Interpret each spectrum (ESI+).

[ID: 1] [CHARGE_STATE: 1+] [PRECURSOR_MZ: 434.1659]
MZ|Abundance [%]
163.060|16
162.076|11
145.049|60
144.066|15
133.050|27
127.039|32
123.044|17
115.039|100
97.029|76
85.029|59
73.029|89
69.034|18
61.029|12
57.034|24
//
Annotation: C18H28NO11+; most likely C18H24O11 as [M+NH4]+. No structure assigned. Class: Organooxygen compounds. Estimated probability 1.00. Retention 3.7 min.
Ranked candidates for C18H24O11 [M+NH4]+: O=C(OC1OC(COC2OCC(O)C(O)C2O)C(O)C(O)C1O)c1ccccc1, p=0.49; Paeonicluside, O=Cc1ccccc1OC1OC(COC2OCC(O)C(O)C2O)C(O)C(O)C1O, p=0.07; not listed, p=0.44

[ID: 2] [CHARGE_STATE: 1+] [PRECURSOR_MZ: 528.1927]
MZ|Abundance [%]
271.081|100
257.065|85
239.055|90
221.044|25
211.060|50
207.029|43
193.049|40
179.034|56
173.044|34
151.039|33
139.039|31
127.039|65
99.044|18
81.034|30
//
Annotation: C20H34NO15+; most likely C20H30O15 as [M+NH4]+. No structure assigned. Estimated probability 0.99. Retention 3.7 min.

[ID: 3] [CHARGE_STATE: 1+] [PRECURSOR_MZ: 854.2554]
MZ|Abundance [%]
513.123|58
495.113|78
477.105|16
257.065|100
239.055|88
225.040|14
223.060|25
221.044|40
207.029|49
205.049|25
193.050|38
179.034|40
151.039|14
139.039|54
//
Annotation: C34H48NO24+; most likely C34H44O24 as [M+NH4]+. No structure assigned. Class: Organooxygen compounds. Estimated probability 0.96. Retention 3.8 min.
Ranked candidates for C34H44O24 [M+NH4]+: COC(=O)C1=COC(OC2OC(CO)C(O)C(O)C2O)C2C1C1OC1C2(O)C(O)OC=C1C2OC2C2(O)C(C(=O)OC)=COC(OC3OC(CO)C(O)C(O)C3O)C12 (in silico), p=0.11; not listed, p=0.89

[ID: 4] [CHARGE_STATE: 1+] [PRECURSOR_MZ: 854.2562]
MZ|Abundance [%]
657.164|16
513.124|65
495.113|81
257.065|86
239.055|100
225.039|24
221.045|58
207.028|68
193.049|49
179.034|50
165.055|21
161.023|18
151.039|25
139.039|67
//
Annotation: C34H48NO24+; most likely C34H44O24 as [M+NH4]+. No structure assigned. Class: Organooxygen compounds. Estimated probability 0.98. Retention 3.8 min.
Ranked candidates for C34H44O24 [M+NH4]+: COC(=O)C1=COC(OC2OC(CO)C(O)C(O)C2O)C2C1C1OC1C2(O)C(O)OC=C1C2OC2C2(O)C(C(=O)OC)=COC(OC3OC(CO)C(O)C(O)C3O)C12 (in silico), p=0.11; not listed, p=0.89

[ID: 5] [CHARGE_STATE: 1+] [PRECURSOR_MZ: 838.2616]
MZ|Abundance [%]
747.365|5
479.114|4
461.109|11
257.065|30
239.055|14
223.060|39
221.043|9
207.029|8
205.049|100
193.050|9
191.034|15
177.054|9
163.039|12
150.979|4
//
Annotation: C34H48NO23+; most likely C34H44O23 as [M+NH4]+. No structure assigned. Estimated probability 0.98. Retention 3.6 min.
Ranked candidates for C34H44O23 [M+NH4]+: COC(=O)C1=COC(OC2OC(CO)C(O)C(O)C2O)C2C(=COC(O)C3(O)C4OC4C4C(C(=O)OC)=COC(OC5OC(CO)C(O)C(O)C5O)C43)C3OC3C12, p=0.24; not listed, p=0.76

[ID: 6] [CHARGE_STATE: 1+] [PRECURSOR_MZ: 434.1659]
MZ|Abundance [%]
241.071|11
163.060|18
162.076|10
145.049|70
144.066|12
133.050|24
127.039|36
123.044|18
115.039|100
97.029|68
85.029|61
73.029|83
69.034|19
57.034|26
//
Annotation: C18H28NO11+; most likely C18H24O11 as [M+NH4]+. No structure assigned. Class: Organooxygen compounds. Estimated probability 1.00. Retention 3.6 min.
Ranked candidates for C18H24O11 [M+NH4]+: O=C(OC1OC(COC2OCC(O)C(O)C2O)C(O)C(O)C1O)c1ccccc1, p=0.49; Paeonicluside, O=Cc1ccccc1OC1OC(COC2OCC(O)C(O)C2O)C(O)C(O)C1O, p=0.07; not listed, p=0.44

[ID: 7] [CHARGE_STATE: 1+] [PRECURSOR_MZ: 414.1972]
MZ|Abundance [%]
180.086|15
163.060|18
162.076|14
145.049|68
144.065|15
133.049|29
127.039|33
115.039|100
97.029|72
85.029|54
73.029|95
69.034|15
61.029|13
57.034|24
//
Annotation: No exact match. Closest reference: 3-Hexenylvicianoside, CCC=CCCOC1OC(COC2OCC(O)C(O)C2O)C(O)C(O)C1O ([M+NH4]+ 412.2177), shifted by +1.9793 (+O -CH2). Likely C16H28O11, observed as [M+NH4]+. Treat the relationship as a lead only. Retention 3.7 min.

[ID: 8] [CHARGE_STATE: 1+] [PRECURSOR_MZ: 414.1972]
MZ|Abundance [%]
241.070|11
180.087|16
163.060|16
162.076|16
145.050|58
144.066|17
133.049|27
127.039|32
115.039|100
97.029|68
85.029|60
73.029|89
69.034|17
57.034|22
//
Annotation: Level 3: related to the [M+NH4]+ ion of 3-Hexenylvicianoside, CCC=CCCOC1OC(COC2OCC(O)C(O)C2O)C(O)C(O)C1O, with +O -CH2 (+1.9793 Da). That gives C16H28O11 ([M+NH4]+). The scaffold is a hypothesis. Retention 3.8 min.

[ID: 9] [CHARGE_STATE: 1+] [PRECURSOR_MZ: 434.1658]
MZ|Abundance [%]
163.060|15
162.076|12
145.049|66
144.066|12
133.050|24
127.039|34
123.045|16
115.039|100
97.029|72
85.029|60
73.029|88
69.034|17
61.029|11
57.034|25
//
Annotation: C18H28NO11+; most likely C18H24O11 as [M+NH4]+. No structure assigned. Class: Organooxygen compounds. Estimated probability 1.00. Retention 3.6 min.
Ranked candidates for C18H24O11 [M+NH4]+: O=C(OC1OC(COC2OCC(O)C(O)C2O)C(O)C(O)C1O)c1ccccc1, p=0.49; Paeonicluside, O=Cc1ccccc1OC1OC(COC2OCC(O)C(O)C2O)C(O)C(O)C1O, p=0.07; not listed, p=0.44

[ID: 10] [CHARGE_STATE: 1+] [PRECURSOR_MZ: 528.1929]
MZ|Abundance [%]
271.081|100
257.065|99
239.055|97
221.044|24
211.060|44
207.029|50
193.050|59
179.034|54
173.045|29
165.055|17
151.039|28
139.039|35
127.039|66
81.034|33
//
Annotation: C20H34NO15+; most likely C20H30O15 as [M+NH4]+. No structure assigned. Estimated probability 0.98. Retention 3.7 min.

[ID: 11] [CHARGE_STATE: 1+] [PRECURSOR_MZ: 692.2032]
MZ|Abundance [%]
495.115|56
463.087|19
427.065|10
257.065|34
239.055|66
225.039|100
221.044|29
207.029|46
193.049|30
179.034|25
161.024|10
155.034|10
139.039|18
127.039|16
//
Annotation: Not annotated. Retention 3.9 min.

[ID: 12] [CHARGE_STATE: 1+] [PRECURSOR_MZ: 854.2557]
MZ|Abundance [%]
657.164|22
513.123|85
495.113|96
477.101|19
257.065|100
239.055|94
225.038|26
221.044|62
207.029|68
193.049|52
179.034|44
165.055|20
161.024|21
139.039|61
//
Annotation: C34H48NO24+; most likely C34H44O24 as [M+NH4]+. No structure assigned. Class: Organooxygen compounds. Estimated probability 0.98. Retention 3.6 min.
Ranked candidates for C34H44O24 [M+NH4]+: COC(=O)C1=COC(OC2OC(CO)C(O)C(O)C2O)C2C1C1OC1C2(O)C(O)OC=C1C2OC2C2(O)C(C(=O)OC)=COC(OC3OC(CO)C(O)C(O)C3O)C12 (in silico), p=0.11; not listed, p=0.89

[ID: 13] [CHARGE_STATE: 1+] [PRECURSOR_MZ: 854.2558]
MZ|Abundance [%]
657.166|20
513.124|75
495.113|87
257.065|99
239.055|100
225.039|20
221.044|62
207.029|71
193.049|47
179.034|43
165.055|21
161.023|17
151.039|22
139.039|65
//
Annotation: C34H48NO24+; most likely C34H44O24 as [M+NH4]+. No structure assigned. Class: Organooxygen compounds. Estimated probability 0.98. Retention 3.8 min.
Ranked candidates for C34H44O24 [M+NH4]+: COC(=O)C1=COC(OC2OC(CO)C(O)C(O)C2O)C2C1C1OC1C2(O)C(O)OC=C1C2OC2C2(O)C(C(=O)OC)=COC(OC3OC(CO)C(O)C(O)C3O)C12 (in silico), p=0.11; not listed, p=0.89

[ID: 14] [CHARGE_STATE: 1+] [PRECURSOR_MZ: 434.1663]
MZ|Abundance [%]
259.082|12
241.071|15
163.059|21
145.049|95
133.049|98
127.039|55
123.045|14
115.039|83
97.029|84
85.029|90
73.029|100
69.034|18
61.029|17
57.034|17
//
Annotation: C18H28NO11+; most likely C18H24O11 as [M+NH4]+. No structure assigned. Class: Organooxygen compounds. Estimated probability 1.00. Retention 3.8 min.
Ranked candidates for C18H24O11 [M+NH4]+: O=C(OC1OC(COC2OCC(O)C(O)C2O)C(O)C(O)C1O)c1ccccc1, p=0.49; Paeonicluside, O=Cc1ccccc1OC1OC(COC2OCC(O)C(O)C2O)C(O)C(O)C1O, p=0.07; not listed, p=0.44

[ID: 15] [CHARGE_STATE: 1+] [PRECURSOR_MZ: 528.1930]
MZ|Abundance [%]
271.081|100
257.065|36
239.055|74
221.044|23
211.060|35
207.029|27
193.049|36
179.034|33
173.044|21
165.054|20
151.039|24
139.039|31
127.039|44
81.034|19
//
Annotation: C20H34NO15+; most likely C20H30O15 as [M+NH4]+. No structure assigned. Estimated probability 0.99. Retention 3.7 min.

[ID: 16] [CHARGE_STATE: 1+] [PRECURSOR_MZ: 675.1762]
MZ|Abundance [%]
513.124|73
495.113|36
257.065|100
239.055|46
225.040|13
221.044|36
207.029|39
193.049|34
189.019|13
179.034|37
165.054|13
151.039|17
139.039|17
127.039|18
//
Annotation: Tentative composition C28H35O19+. This ion alone may not settle the call. Estimated probability 0.74. Retention 3.8 min.

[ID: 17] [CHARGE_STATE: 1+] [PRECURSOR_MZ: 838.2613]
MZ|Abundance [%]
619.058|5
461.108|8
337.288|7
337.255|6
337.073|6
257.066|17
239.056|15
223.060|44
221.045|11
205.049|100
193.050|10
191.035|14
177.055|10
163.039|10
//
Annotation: C34H48NO23+; most likely C34H44O23 as [M+NH4]+. No structure assigned. Estimated probability 0.96. Retention 3.7 min.
Ranked candidates for C34H44O23 [M+NH4]+: COC(=O)C1=COC(OC2OC(CO)C(O)C(O)C2O)C2C(=COC(O)C3(O)C4OC4C4C(C(=O)OC)=COC(OC5OC(CO)C(O)C(O)C5O)C43)C3OC3C12, p=0.24; not listed, p=0.76

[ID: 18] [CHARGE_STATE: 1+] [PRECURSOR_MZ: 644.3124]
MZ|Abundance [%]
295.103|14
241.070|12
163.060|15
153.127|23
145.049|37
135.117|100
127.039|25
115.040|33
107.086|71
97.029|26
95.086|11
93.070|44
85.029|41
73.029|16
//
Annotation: C27H50NO16+; most likely C27H46O16 as [M+NH4]+. No structure assigned. Estimated probability 0.98. Retention 3.8 min.

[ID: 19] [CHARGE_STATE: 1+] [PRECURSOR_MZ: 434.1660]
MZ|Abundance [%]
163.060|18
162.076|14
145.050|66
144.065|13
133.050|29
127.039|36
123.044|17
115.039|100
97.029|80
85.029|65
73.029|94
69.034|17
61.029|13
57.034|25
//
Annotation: C18H28NO11+; most likely C18H24O11 as [M+NH4]+. No structure assigned. Class: Organooxygen compounds. Estimated probability 1.00. Retention 3.9 min.
Ranked candidates for C18H24O11 [M+NH4]+: O=C(OC1OC(COC2OCC(O)C(O)C2O)C(O)C(O)C1O)c1ccccc1, p=0.49; Paeonicluside, O=Cc1ccccc1OC1OC(COC2OCC(O)C(O)C2O)C(O)C(O)C1O, p=0.07; not listed, p=0.44

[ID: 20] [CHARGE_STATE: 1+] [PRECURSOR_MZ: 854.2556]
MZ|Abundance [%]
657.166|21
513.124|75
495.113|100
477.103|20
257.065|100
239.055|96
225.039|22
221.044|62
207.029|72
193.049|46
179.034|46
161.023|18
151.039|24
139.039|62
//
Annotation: C34H48NO24+; most likely C34H44O24 as [M+NH4]+. No structure assigned. Class: Organooxygen compounds. Estimated probability 0.98. Retention 3.8 min.
Ranked candidates for C34H44O24 [M+NH4]+: COC(=O)C1=COC(OC2OC(CO)C(O)C(O)C2O)C2C1C1OC1C2(O)C(O)OC=C1C2OC2C2(O)C(C(=O)OC)=COC(OC3OC(CO)C(O)C(O)C3O)C12 (in silico), p=0.11; not listed, p=0.89

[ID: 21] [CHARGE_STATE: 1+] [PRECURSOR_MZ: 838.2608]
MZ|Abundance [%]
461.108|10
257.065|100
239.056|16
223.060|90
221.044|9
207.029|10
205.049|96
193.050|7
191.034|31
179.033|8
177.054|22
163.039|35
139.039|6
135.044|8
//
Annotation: C34H48NO23+; most likely C34H44O23 as [M+NH4]+. No structure assigned. Estimated probability 0.98. Retention 3.9 min.
Ranked candidates for C34H44O23 [M+NH4]+: COC(=O)C1=COC(OC2OC(CO)C(O)C(O)C2O)C2C(=COC(O)C3(O)C4OC4C4C(C(=O)OC)=COC(OC5OC(CO)C(O)C(O)C5O)C43)C3OC3C12, p=0.24; not listed, p=0.76

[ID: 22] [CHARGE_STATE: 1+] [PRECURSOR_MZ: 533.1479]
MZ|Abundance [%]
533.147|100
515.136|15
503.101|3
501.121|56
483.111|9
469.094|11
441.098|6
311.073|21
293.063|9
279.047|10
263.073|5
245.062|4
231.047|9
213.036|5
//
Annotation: C20H30NaO15+; most likely C20H30O15 as [M+Na]+. No structure assigned. This ion alone may not settle the call. Estimated probability 0.92. Retention 3.7 min.

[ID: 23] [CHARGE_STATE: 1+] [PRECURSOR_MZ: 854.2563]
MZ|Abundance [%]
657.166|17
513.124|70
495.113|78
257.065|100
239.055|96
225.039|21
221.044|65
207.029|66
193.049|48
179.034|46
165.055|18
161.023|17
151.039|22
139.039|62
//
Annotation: C34H48NO24+; most likely C34H44O24 as [M+NH4]+. No structure assigned. Class: Organooxygen compounds. Estimated probability 0.98. Retention 3.8 min.
Ranked candidates for C34H44O24 [M+NH4]+: COC(=O)C1=COC(OC2OC(CO)C(O)C(O)C2O)C2C1C1OC1C2(O)C(O)OC=C1C2OC2C2(O)C(C(=O)OC)=COC(OC3OC(CO)C(O)C(O)C3O)C12 (in silico), p=0.11; not listed, p=0.89

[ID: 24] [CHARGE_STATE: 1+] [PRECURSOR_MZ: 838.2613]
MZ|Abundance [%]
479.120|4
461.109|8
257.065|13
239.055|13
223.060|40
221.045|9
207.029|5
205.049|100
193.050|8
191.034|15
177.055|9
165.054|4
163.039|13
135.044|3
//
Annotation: C34H48NO23+; most likely C34H44O23 as [M+NH4]+. No structure assigned. Estimated probability 0.98. Retention 3.9 min.
Ranked candidates for C34H44O23 [M+NH4]+: COC(=O)C1=COC(OC2OC(CO)C(O)C(O)C2O)C2C(=COC(O)C3(O)C4OC4C4C(C(=O)OC)=COC(OC5OC(CO)C(O)C(O)C5O)C43)C3OC3C12, p=0.24; not listed, p=0.76

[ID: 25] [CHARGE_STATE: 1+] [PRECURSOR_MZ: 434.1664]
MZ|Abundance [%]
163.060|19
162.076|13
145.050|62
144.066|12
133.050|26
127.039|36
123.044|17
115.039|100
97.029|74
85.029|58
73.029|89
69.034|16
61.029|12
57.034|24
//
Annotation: C18H28NO11+; most likely C18H24O11 as [M+NH4]+. No structure assigned. Class: Organooxygen compounds. Estimated probability 1.00. Retention 3.9 min.
Ranked candidates for C18H24O11 [M+NH4]+: O=C(OC1OC(COC2OCC(O)C(O)C2O)C(O)C(O)C1O)c1ccccc1, p=0.49; Paeonicluside, O=Cc1ccccc1OC1OC(COC2OCC(O)C(O)C2O)C(O)C(O)C1O, p=0.07; not listed, p=0.44

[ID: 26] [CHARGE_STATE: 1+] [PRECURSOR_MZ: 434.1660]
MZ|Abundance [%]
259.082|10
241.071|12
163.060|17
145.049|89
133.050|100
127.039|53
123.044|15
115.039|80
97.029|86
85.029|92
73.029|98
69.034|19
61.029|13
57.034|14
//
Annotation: C18H28NO11+; most likely C18H24O11 as [M+NH4]+. No structure assigned. Class: Organooxygen compounds. Estimated probability 1.00. Retention 3.8 min.
Ranked candidates for C18H24O11 [M+NH4]+: O=C(OC1OC(COC2OCC(O)C(O)C2O)C(O)C(O)C1O)c1ccccc1, p=0.49; Paeonicluside, O=Cc1ccccc1OC1OC(COC2OCC(O)C(O)C2O)C(O)C(O)C1O, p=0.07; not listed, p=0.44

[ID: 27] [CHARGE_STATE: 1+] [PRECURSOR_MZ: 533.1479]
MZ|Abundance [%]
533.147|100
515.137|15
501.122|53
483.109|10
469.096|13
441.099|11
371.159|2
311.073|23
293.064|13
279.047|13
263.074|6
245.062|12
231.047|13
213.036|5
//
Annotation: C20H30NaO15+; most likely C20H30O15 as [M+Na]+. No structure assigned. This ion alone may not settle the call. Estimated probability 0.92. Retention 3.7 min.

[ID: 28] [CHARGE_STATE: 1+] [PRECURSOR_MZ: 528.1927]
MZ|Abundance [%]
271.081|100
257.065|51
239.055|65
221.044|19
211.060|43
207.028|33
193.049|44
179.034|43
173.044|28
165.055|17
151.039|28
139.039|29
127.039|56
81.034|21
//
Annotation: C20H34NO15+; most likely C20H30O15 as [M+NH4]+. No structure assigned. Estimated probability 0.99. Retention 3.7 min.

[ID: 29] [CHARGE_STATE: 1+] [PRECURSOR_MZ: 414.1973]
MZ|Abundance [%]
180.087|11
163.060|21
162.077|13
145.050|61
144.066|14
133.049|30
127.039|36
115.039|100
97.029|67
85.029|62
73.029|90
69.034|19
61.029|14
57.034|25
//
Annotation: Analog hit: 3-Hexenylvicianoside | CCC=CCCOC1OC(COC2OCC(O)C(O)C2O)C(O)C(O)C1O | [M+NH4]+ | delta +1.9793 | +O -CH2. So [M+NH4]+ of C16H28O11. The link is tentative. Retention 3.7 min.

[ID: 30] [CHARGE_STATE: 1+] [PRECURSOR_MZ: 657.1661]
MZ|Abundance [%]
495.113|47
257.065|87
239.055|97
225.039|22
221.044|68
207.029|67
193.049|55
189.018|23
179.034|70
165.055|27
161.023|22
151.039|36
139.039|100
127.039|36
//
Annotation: Tentative composition C28H33O18+. Estimated probability 0.81. Retention 3.8 min.

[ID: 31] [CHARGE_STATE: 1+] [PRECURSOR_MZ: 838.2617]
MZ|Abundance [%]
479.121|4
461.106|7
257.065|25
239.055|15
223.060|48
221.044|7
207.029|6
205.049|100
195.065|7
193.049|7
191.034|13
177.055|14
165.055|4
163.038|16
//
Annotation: C34H48NO23+; most likely C34H44O23 as [M+NH4]+. No structure assigned. Estimated probability 0.98. Retention 3.6 min.
Ranked candidates for C34H44O23 [M+NH4]+: COC(=O)C1=COC(OC2OC(CO)C(O)C(O)C2O)C2C(=COC(O)C3(O)C4OC4C4C(C(=O)OC)=COC(OC5OC(CO)C(O)C(O)C5O)C43)C3OC3C12, p=0.24; not listed, p=0.76

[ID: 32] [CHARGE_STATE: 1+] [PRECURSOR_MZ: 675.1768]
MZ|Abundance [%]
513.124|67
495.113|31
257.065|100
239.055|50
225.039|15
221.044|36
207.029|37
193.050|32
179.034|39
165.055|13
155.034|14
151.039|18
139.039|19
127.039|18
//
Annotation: Tentative composition C28H35O19+. This ion alone may not settle the call. Estimated probability 0.75. Retention 3.8 min.

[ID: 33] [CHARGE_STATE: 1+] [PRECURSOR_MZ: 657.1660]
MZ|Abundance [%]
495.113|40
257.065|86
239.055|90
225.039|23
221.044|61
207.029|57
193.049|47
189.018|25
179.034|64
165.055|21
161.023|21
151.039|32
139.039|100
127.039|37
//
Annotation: Tentative composition C28H33O18+. Estimated probability 0.81. Retention 3.8 min.

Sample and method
Species: Pentas
Instrument: Orbitrap Fusion
Material: leaf
Setting: botanical garden, adult live plants
Data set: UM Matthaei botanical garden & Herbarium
Keywords: Plant peptides
